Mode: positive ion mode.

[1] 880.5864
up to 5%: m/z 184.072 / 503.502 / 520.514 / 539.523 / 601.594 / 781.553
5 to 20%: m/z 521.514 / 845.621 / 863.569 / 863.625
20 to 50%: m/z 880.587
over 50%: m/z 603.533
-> PI 36:2, C45H83O13P, [M+NH4]+; phosphatidylinositol by its class-specific fragments. Only the total of carbons and double bonds is known. Retention time: 5.9 min.

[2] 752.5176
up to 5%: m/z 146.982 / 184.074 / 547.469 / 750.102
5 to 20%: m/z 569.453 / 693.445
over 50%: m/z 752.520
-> Ion C40H76NNaO8P+, likely [M+Na]+ of C40H76NO8P; structure open. Class: Glycerophospholipids. Retention time: 5.8 min.

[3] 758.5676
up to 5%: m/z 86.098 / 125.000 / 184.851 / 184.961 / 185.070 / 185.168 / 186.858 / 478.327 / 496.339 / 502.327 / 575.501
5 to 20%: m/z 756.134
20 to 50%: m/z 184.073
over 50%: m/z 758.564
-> PC 34:2, C42H80NO8P, [M+H]+; phosphatidylcholine by its class-specific fragments. Retention time: 6.3 min.

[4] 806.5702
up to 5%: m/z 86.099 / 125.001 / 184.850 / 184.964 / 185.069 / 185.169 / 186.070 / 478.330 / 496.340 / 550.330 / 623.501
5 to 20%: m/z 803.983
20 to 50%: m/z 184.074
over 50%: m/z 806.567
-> [M+H]+ of PC 38:6, C46H80NO8P (rule-based lipid annotation). Retention time: 6.2 min.

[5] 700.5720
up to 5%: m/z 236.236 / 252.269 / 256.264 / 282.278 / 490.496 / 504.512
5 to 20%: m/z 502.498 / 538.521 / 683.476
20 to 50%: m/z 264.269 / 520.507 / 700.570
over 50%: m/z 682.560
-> Level 3: HexCer 18:1;O2/16:0 | C40H77NO8 | [M+H]+. Retention time: 6.3 min.

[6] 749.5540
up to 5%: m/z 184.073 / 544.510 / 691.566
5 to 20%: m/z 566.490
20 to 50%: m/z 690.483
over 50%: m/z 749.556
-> Ion C41H79N2NaO6P+, likely [M+Na]+ of C41H79N2O6P; structure open. Class: Sphingolipids. Retention time: 5.7 min.

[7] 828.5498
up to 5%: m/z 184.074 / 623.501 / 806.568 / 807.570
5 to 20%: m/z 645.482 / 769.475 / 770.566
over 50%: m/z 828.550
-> Ion C46H80NNaO8P+, likely [M+Na]+ of C46H80NO8P; structure open. Class: Glycerophospholipids. Retention time: 6.3 min.

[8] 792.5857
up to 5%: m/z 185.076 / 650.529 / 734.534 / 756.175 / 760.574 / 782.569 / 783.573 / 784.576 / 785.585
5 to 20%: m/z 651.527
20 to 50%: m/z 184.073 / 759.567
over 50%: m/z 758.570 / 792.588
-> Lipid: PC O-38:6 (C46H82NO7P, [M+H]+). Retention time: 6.4 min.

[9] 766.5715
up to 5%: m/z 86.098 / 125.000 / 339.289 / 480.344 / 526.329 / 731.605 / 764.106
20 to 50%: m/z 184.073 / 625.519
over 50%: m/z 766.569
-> ether phosphatidylcholine; PC O-36:5; C44H80NO7P; [M+H]+. Retention time: 6.6 min.

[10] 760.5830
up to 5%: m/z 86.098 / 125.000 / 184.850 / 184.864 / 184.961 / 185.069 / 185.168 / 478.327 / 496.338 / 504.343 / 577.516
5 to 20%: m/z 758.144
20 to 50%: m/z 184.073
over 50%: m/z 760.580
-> Lipid: PC 34:1 (C42H82NO8P, [M+H]+). Retention time: 6.8 min.

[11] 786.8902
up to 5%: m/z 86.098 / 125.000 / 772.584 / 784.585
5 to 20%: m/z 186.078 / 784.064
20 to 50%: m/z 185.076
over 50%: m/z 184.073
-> No confident match or formula. Retention time: 6.7 min.

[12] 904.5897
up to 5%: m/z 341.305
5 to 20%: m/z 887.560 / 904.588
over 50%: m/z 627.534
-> Ion C47H87NO13P+, likely [M+NH4]+ of C47H83O13P; structure open. Class: Glycerophospholipids. Retention time: 5.9 min.

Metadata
Organism: Homo sapiens
Sample metadata: material: serum; method: positive mode; time: baseline; clinical group: stopped therapy within 6 months due to arthralgia; treatment: before aromatase inhibitor therapy
Data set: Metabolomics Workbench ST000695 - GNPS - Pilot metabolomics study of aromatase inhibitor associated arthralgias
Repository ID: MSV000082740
